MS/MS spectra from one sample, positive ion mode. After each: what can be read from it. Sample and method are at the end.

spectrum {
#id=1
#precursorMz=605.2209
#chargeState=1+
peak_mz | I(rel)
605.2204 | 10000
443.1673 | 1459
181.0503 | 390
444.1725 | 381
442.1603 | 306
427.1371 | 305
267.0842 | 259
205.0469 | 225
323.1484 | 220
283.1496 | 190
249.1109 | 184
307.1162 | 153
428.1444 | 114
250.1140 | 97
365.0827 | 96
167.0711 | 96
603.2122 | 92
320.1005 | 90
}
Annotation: C28H38NaO13+; most likely C28H38O13 as [M+Na]+. No structure assigned. Eluted at 208 s.
Annotated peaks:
- m/z 605.2204 C28H38NaO13+ precursor
- m/z 443.1673 C22H28NaO8+
- m/z 442.1603 C22H27NaO8+•
- m/z 427.1371 C21H24NaO8+
- m/z 365.0827 C15H18NaO9+
- m/z 205.0469 C9H10NaO4+
- m/z 181.0503 C9H9O4+
- m/z 167.0711 C9H11O3+
Possible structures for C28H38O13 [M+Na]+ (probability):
- 21% Lyoniresinol 9'-glucoside, COc1cc(C2c3c(cc(OC)c(O)c3OC)CC(CO)C2COC2OC(CO)C(O)C(O)C2O)cc(OC)c1O
- 12% 5,5'-Dimethoxylariciresinol 4-O-glucoside, COc1cc(CC2COC(c3cc(OC)c(OC4OC(CO)C(O)C(O)C4O)c(OC)c3)C2CO)cc(OC)c1O
- 10% Tortoside B (Manglieside E), COc1cc(C2OCC(Cc3cc(OC)c(OC4OC(CO)C(O)C(O)C4O)c(OC)c3)C2CO)cc(OC)c1O
- 7% COc1cc(C2CC(CO)C(Cc3cc(OC)c(OC4OC(CO)C(O)C(O)C4O)c(OC)c3)O2)cc(OC)c1O
- 50% not listed

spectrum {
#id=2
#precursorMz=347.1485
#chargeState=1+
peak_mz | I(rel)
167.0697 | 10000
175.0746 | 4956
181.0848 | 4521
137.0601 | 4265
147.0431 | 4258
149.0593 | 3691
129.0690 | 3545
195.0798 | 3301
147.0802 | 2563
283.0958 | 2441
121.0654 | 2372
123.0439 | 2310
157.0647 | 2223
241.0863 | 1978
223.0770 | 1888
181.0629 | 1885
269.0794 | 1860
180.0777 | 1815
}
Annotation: C19H23O6+; most likely C19H22O6 as [M+H]+. No structure assigned. Eluted at 209 s.
Annotated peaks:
- m/z 283.0958 C17H15O4+
- m/z 269.0794 C16H13O4+
- m/z 241.0863 C15H13O3+
- m/z 195.0798 C14H11O+
- m/z 181.0848 C10H13O3+
- m/z 180.0777 C10H12O3+•
- m/z 175.0746 C11H11O2+
- m/z 167.0697 C9H11O3+
- m/z 157.0647 C11H9O+
- m/z 149.0593 C9H9O2+
- m/z 147.0802 C10H11O+
- m/z 147.0431 C9H7O2+
- m/z 137.0601 C8H9O2+
- m/z 129.0690 C10H9+
- m/z 123.0439 C7H7O2+
- m/z 121.0654 C8H9O+

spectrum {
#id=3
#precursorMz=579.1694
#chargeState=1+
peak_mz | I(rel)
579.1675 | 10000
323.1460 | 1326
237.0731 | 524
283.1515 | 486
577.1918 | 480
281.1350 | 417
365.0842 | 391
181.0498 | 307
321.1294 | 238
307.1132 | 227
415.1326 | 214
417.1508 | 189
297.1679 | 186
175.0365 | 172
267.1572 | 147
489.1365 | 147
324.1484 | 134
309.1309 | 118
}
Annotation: C25H32NaO14+; most likely C25H32O14 as [M+Na]+. No structure assigned. Likely class: Tannins. Eluted at 211 s.
Annotated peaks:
- m/z 579.1675 C25H32NaO14+ precursor
- m/z 321.1294 C15H22NaO6+
- m/z 281.1350 C13H22NaO5+
- m/z 237.0731 C10H14NaO5+
- m/z 181.0498 C9H9O4+
- m/z 175.0365 C8H8NaO3+
Possible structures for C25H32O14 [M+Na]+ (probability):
- 18% COc1cc(C(O)C(O)CO)ccc1OC1OC(COC(=O)c2cc(OC)c(O)c(OC)c2)C(O)C(O)C1O (in silico)
- 82% not listed

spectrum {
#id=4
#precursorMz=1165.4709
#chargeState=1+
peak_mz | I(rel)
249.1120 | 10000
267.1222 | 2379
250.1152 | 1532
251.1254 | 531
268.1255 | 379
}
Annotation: Ion formula C56H77O26+; adduct and structure open. Eluted at 224 s.
Annotated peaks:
- m/z 267.1222 C14H19O5+
- m/z 249.1120 C14H17O4+
Possible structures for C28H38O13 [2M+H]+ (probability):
- 30% Lyoniresinol 9'-glucoside, COc1cc(C2c3c(cc(OC)c(O)c3OC)CC(CO)C2COC2OC(CO)C(O)C(O)C2O)cc(OC)c1O
- 12% Lyoniresinol 9-glucoside, COc1cc(C2c3c(cc(OC)c(O)c3OC)CC(COC3OC(CO)C(O)C(O)C3O)C2CO)cc(OC)c1O
- 3% COc1cc(C2c3c(cc(OC)c(OC)c3O)CC(COC3OC(CO)C(O)C(O)C3O)C2CO)cc(O)c1OC
- 55% not listed

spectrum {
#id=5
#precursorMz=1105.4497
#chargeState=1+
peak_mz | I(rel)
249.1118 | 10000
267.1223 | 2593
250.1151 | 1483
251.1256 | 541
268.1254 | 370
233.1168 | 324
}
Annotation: Ion formula C54H73O24+; adduct and structure open. Eluted at 231 s.
Annotated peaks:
- m/z 267.1223 C14H19O5+
- m/z 251.1256 C14H19O4+
- m/z 249.1118 C14H17O4+
Possible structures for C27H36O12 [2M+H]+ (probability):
- 30% Lyoniside, COc1cc(C2c3c(cc(OC)c(O)c3OC)CC(CO)C2COC2OCC(O)C(O)C2O)cc(OC)c1O
- 12% COc1cc(C2c3c(cc(OC)c(OC4OCC(O)C(O)C4O)c3OC)CC(CO)C2CO)cc(OC)c1O
- 4% COc1cc(C2c3c(cc(OC)c(O)c3OC)CC(COC3C(O)OCC(O)C3O)C2CO)cc(OC)c1O
- 54% not listed

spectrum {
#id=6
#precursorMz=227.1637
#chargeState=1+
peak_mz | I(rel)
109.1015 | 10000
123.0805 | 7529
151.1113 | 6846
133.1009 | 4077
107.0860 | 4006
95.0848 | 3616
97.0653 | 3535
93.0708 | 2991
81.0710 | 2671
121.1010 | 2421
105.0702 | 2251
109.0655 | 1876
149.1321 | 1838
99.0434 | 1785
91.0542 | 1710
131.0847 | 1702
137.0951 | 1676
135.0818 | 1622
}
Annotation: C13H23O3+; most likely C13H22O3 as [M+H]+. No structure assigned. Eluted at 236 s.
Annotated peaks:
- m/z 151.1113 C10H15O+
- m/z 149.1321 C11H17+
- m/z 137.0951 C9H13O+
- m/z 133.1009 C10H13+
- m/z 131.0847 C10H11+
- m/z 123.0805 C8H11O+
- m/z 121.1010 C9H13+
- m/z 109.1015 C8H13+
- m/z 109.0655 C7H9O+
- m/z 107.0860 C8H11+
- m/z 105.0702 C8H9+
- m/z 99.0434 C5H7O2+
- m/z 97.0653 C6H9O+
- m/z 95.0848 C7H11+
- m/z 93.0708 C7H9+
- m/z 91.0542 C7H7+
- m/z 81.0710 C6H9+
Possible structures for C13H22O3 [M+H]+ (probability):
- 19% 6,6-dimethyl-2,5,10-undecanetrione, CC(=O)CCCC(C)(C)C(=O)CCC(C)=O
- 81% not listed

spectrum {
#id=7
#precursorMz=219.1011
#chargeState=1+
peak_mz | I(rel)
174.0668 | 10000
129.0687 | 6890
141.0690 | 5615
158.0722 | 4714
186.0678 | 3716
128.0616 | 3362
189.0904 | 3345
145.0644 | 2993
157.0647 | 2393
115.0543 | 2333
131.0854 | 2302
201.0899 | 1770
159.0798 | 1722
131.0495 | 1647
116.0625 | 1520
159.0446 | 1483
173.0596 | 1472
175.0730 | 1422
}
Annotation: Ion formula C13H15O3+; adduct and structure open. Eluted at 238 s.
Annotated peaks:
- m/z 201.0899 C13H13O2+
- m/z 189.0904 C12H13O2+
- m/z 186.0678 C12H10O2+•
- m/z 174.0668 C11H10O2+•
- m/z 173.0596 C11H9O2+
- m/z 159.0798 C11H11O+
- m/z 159.0446 C10H7O2+
- m/z 158.0722 C11H10O+•
- m/z 157.0647 C11H9O+
- m/z 145.0644 C10H9O+
- m/z 141.0690 C11H9+
- m/z 131.0854 C10H11+
- m/z 131.0495 C9H7O+
- m/z 129.0687 C10H9+
- m/z 128.0616 C10H8+•
- m/z 116.0625 C9H8+•
- m/z 115.0543 C9H7+

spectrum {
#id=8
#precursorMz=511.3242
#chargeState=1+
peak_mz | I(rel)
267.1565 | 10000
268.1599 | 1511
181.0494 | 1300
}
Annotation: Ion formula C26H48NaO8+; adduct and structure open. Eluted at 240 s.
Annotated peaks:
- m/z 267.1565 C13H24NaO4+
- m/z 181.0494 C9H9O4+

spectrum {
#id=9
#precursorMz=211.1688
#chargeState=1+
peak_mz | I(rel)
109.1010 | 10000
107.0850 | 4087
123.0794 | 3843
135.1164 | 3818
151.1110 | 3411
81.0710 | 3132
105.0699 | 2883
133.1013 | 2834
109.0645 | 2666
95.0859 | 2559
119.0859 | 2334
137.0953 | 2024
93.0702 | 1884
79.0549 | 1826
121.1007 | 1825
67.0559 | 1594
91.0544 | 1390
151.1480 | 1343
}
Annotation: Ion formula C13H23O2+; adduct and structure open. Eluted at 249 s.
Annotated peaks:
- m/z 151.1480 C11H19+
- m/z 151.1110 C10H15O+
- m/z 137.0953 C9H13O+
- m/z 135.1164 C10H15+
- m/z 133.1013 C10H13+
- m/z 123.0794 C8H11O+
- m/z 121.1007 C9H13+
- m/z 109.1010 C8H13+
- m/z 109.0645 C7H9O+
- m/z 107.0850 C8H11+
- m/z 105.0699 C8H9+
- m/z 95.0859 C7H11+
- m/z 93.0702 C7H9+
- m/z 91.0544 C7H7+
- m/z 81.0710 C6H9+
- m/z 79.0549 C6H7+

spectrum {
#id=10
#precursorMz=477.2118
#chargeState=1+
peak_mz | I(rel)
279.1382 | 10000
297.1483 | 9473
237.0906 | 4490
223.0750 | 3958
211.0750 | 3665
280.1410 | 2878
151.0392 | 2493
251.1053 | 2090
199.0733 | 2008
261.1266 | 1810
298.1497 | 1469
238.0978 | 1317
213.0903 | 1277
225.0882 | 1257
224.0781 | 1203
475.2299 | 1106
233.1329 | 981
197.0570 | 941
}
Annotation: C25H33O9+; most likely C25H32O9 as [M+H]+. No structure assigned. Eluted at 262 s.
Annotated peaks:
- m/z 297.1483 C19H21O3+
- m/z 279.1382 C19H19O2+
- m/z 261.1266 C19H17O+
- m/z 251.1053 C17H15O2+
- m/z 238.0978 C16H14O2+•
- m/z 237.0906 C16H13O2+
- m/z 233.1329 C18H17+
- m/z 223.0750 C15H11O2+
- m/z 213.0903 C14H13O2+
- m/z 211.0750 C14H11O2+
- m/z 151.0392 C8H7O3+

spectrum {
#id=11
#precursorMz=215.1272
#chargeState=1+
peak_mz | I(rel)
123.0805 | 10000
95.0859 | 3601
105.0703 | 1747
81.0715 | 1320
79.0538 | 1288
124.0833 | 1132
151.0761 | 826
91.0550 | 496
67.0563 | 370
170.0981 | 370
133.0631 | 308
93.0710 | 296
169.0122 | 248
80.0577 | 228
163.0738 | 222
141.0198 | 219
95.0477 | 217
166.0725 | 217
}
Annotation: C11H19O4+; most likely C11H18O4 as [M+H]+. No structure assigned. Eluted at 275 s.
Annotated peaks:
- m/z 151.0761 C9H11O2+
- m/z 123.0805 C8H11O+
- m/z 105.0703 C8H9+
- m/z 95.0859 C7H11+
- m/z 91.0550 C7H7+
- m/z 79.0538 C6H7+

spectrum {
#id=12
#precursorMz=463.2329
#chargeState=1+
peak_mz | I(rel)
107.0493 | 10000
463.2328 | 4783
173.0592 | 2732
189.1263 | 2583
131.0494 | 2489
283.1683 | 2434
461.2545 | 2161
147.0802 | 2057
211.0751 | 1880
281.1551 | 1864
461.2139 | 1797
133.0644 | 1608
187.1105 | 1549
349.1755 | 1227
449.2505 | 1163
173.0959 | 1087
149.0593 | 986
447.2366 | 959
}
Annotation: Tentative: 2-[1,7-bis(4-hydroxyphenyl)heptan-3-yloxy]-6-(hydroxymethyl)oxane-3,4,5-triol (C25H34O8, [M+H]+), OCC1OC(OC(CCCCc2ccc(O)cc2)CCc2ccc(O)cc2)C(O)C(O)C1O, or a close isomer. Eluted at 280 s.
Annotated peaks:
- m/z 463.2328 C25H35O8+ precursor
- m/z 283.1683 C19H23O2+
- m/z 189.1263 C13H17O+
- m/z 187.1105 C13H15O+
- m/z 173.0959 C12H13O+
- m/z 173.0592 C11H9O2+
- m/z 149.0593 C9H9O2+
- m/z 147.0802 C10H11O+
- m/z 133.0644 C9H9O+
- m/z 131.0494 C9H7O+
- m/z 107.0493 C7H7O+

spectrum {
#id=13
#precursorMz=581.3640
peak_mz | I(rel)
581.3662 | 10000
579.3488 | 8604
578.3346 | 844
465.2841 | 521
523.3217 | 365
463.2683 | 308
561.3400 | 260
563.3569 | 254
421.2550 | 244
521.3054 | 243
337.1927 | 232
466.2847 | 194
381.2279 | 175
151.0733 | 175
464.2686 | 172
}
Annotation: No confident match or formula. Eluted at 301 s.

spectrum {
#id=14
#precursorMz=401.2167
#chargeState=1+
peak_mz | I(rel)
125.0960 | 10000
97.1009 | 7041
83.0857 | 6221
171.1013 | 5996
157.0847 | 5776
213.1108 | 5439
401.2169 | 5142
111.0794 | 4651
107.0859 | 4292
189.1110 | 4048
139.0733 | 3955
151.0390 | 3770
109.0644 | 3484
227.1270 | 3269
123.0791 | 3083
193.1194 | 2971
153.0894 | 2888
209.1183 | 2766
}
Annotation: Ion formula C20H33O8+; adduct and structure open. Eluted at 311 s.
Annotated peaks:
- m/z 401.2169 C20H33O8+ precursor
- m/z 227.1270 C12H19O4+
- m/z 213.1108 C11H17O4+
- m/z 209.1183 C12H17O3+
- m/z 189.1110 C9H17O4+
- m/z 171.1013 C9H15O3+
- m/z 157.0847 C8H13O3+
- m/z 151.0390 C8H7O3+
- m/z 123.0791 C8H11O+
- m/z 111.0794 C7H11O+
- m/z 109.0644 C7H9O+
- m/z 107.0859 C8H11+
- m/z 97.1009 C7H13+
- m/z 83.0857 C6H11+

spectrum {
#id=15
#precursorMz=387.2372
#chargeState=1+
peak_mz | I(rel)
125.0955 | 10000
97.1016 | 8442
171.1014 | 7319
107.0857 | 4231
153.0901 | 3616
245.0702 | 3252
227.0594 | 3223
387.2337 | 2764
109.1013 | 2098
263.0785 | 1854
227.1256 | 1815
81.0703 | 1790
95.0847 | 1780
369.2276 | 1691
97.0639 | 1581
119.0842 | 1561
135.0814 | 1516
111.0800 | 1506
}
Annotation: Ion formula C20H35O7+; adduct and structure open. Eluted at 317 s.
Annotated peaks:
- m/z 387.2337 C20H35O7+ precursor
- m/z 369.2276 C20H33O6+
- m/z 171.1014 C9H15O3+
- m/z 153.0901 C9H13O2+
- m/z 135.0814 C9H11O+
- m/z 119.0842 C9H11+
- m/z 111.0800 C7H11O+
- m/z 109.1013 C8H13+
- m/z 107.0857 C8H11+
- m/z 97.1016 C7H13+
- m/z 97.0639 C6H9O+
- m/z 95.0847 C7H11+
- m/z 81.0703 C6H9+

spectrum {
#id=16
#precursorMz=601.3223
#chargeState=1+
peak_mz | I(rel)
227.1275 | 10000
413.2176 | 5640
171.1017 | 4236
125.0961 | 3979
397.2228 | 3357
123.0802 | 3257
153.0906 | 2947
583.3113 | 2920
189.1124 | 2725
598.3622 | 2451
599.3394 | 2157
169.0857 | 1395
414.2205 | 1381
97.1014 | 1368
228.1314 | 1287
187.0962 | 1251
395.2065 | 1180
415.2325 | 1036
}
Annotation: C30H49O12+; most likely C30H48O12 as [M+H]+. No structure assigned. Eluted at 376 s.
Annotated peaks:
- m/z 583.3113 C30H47O11+
- m/z 415.2325 C21H35O8+
- m/z 413.2176 C21H33O8+
- m/z 397.2228 C21H33O7+
- m/z 395.2065 C21H31O7+
- m/z 227.1275 C12H19O4+
- m/z 189.1124 C9H17O4+
- m/z 187.0962 C9H15O4+
- m/z 171.1017 C9H15O3+
- m/z 169.0857 C9H13O3+
- m/z 153.0906 C9H13O2+
- m/z 123.0802 C8H11O+
- m/z 97.1014 C7H13+

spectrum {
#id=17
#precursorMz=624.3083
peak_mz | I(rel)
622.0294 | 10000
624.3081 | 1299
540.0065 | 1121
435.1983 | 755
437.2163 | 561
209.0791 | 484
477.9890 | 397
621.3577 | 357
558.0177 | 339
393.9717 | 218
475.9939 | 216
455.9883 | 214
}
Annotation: Not annotated. Eluted at 376 s.

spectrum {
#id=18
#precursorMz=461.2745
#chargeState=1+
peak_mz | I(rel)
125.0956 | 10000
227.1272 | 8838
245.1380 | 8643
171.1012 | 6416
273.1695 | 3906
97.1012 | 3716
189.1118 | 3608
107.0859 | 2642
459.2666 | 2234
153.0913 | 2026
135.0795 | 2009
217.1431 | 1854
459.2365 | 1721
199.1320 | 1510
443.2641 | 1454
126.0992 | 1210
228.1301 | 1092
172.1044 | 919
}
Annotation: C23H41O9+; most likely C23H40O9 as [M+H]+. No structure assigned. Likely class: Glycerolipids. Eluted at 380 s.
Annotated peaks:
- m/z 443.2641 C23H39O8+
- m/z 273.1695 C14H25O5+
- m/z 245.1380 C12H21O5+
- m/z 227.1272 C12H19O4+
- m/z 217.1431 C11H21O4+
- m/z 199.1320 C11H19O3+
- m/z 189.1118 C9H17O4+
- m/z 171.1012 C9H15O3+
- m/z 153.0913 C9H13O2+
- m/z 135.0795 C9H11O+
- m/z 107.0859 C8H11+
- m/z 97.1012 C7H13+

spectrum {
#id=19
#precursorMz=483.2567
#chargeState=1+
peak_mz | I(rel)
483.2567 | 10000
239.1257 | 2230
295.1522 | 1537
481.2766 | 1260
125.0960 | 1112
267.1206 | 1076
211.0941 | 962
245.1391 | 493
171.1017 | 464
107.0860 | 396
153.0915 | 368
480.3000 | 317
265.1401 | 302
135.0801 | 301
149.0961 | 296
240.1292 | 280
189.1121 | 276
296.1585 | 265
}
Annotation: C23H40NaO9+; most likely C23H40O9 as [M+Na]+. No structure assigned. Likely class: Glycerolipids. Eluted at 380 s.
Annotated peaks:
- m/z 483.2567 C23H40NaO9+ precursor
- m/z 265.1401 C13H22NaO4+
- m/z 245.1391 C12H21O5+
- m/z 211.0941 C9H16NaO4+
- m/z 189.1121 C9H17O4+
- m/z 171.1017 C9H15O3+
- m/z 153.0915 C9H13O2+
- m/z 149.0961 C10H13O+
- m/z 135.0801 C9H11O+
- m/z 107.0860 C8H11+

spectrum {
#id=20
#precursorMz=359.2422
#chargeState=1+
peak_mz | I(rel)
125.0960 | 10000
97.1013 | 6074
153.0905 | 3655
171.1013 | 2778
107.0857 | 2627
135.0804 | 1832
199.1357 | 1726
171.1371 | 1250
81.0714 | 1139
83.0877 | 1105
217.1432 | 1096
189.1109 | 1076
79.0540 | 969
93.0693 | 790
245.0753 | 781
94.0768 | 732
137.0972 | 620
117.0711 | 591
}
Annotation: C19H35O6+; most likely C19H34O6 as [M+H]+. No structure assigned. Eluted at 418 s.
Annotated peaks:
- m/z 217.1432 C11H21O4+
- m/z 189.1109 C9H17O4+
- m/z 171.1371 C10H19O2+
- m/z 171.1013 C9H15O3+
- m/z 153.0905 C9H13O2+
- m/z 137.0972 C9H13O+
- m/z 135.0804 C9H11O+
- m/z 107.0857 C8H11+
- m/z 97.1013 C7H13+
- m/z 93.0693 C7H9+
- m/z 79.0540 C6H7+
Possible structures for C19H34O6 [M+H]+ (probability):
- 15% CCOC(=O)CCCCCCCC(=O)OCCCCCCCC(=O)O (in silico)
- 4% CCOC(=O)CCCCCCCOC(=O)CCCCCCCC(=O)O (in silico)
- 81% not listed

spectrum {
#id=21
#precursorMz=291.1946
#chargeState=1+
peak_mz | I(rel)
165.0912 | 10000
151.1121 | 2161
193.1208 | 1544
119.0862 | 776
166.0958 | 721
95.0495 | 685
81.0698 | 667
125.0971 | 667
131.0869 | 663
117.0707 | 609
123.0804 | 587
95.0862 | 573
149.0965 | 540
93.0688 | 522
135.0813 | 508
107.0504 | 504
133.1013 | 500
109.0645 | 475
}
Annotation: Ion formula C18H27O3+; adduct and structure open. Eluted at 421 s.
Annotated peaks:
- m/z 193.1208 C12H17O2+
- m/z 165.0912 C10H13O2+
- m/z 151.1121 C10H15O+
- m/z 149.0965 C10H13O+
- m/z 135.0813 C9H11O+
- m/z 133.1013 C10H13+
- m/z 123.0804 C8H11O+
- m/z 119.0862 C9H11+
- m/z 117.0707 C9H9+
- m/z 109.0645 C7H9O+
- m/z 95.0862 C7H11+
- m/z 95.0495 C6H7O+
- m/z 93.0688 C7H9+
- m/z 81.0698 C6H9+

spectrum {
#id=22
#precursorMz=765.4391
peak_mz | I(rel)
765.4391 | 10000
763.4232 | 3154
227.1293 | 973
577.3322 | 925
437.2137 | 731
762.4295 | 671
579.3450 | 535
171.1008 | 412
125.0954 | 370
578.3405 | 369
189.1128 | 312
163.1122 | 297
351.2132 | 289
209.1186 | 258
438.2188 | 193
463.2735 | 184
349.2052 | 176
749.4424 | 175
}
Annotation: No confident match or formula. Eluted at 423 s.

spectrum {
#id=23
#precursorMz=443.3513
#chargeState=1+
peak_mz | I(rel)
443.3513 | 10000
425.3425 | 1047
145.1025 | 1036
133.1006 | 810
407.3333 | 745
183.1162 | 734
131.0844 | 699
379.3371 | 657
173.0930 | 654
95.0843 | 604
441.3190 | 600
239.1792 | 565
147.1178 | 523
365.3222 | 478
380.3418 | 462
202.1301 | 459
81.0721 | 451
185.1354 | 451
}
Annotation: Ion formula C29H47O3+; adduct and structure open. Eluted at 506 s.
Annotated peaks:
- m/z 443.3513 C29H47O3+ precursor
- m/z 425.3425 C29H45O2+
- m/z 407.3333 C29H43O+
- m/z 380.3418 C28H44+•
- m/z 379.3371 C28H43+
- m/z 365.3222 C27H41+
- m/z 239.1792 C18H23+
- m/z 183.1162 C14H15+
- m/z 147.1178 C11H15+
- m/z 133.1006 C10H13+
- m/z 131.0844 C10H11+
- m/z 95.0843 C7H11+
Possible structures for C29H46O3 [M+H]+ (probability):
- 10% CC(CCC(C)C1CCC2C3=C(CCC21C)C1(C)CCC(O)CC12OC2C3O)C1CC1C
- 5% 7-dehydroporiferasterol peroxide, CCC(C=CC(C)C1CCC2C1(C)CCC1C23C=CC2(CC(O)CCC12C)OO3)C(C)C
- 3% C=C1C(O)CC(=CC=C2CCCC3(C)C2CCC3C(C)CCCC2(O)CCCC2)CC1O
- 82% not listed

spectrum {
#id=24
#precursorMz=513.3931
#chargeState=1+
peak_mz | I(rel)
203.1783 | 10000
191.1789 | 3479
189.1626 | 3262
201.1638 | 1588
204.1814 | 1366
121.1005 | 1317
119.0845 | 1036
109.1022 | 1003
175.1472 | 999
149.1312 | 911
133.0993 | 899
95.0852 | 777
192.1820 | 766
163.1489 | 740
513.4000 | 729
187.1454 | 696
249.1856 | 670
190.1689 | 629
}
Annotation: Ion formula C33H53O4+; adduct and structure open. Likely class: Prenol lipids. Eluted at 565 s.
Annotated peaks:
- m/z 249.1856 C16H25O2+
- m/z 203.1783 C15H23+
- m/z 201.1638 C15H21+
- m/z 191.1789 C14H23+
- m/z 189.1626 C14H21+
- m/z 175.1472 C13H19+
- m/z 163.1489 C12H19+
- m/z 149.1312 C11H17+
- m/z 121.1005 C9H13+
- m/z 119.0845 C9H11+
- m/z 109.1022 C8H13+
- m/z 95.0852 C7H11+

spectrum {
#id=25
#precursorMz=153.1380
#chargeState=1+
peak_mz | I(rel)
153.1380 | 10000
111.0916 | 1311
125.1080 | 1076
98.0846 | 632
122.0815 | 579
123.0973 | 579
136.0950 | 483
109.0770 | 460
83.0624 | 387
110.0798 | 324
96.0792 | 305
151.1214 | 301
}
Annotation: Ion formula C9H17N2+; adduct and structure open. Eluted at 788 s.
Annotated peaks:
- m/z 153.1380 C9H17N2+ precursor
- m/z 111.0916 C6H11N2+
- m/z 109.0770 C6H9N2+

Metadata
Organism or sample type: Homo sapiens
MS platform: maXis
Preparation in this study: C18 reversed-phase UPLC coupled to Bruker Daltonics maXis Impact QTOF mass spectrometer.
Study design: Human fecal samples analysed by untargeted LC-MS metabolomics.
Run details: method: C18 reversed-phase UPLC, Bruker maXis Impact QTOF; material: feces
Dataset: ONR - Human- QTOF
Keywords: human, fecal
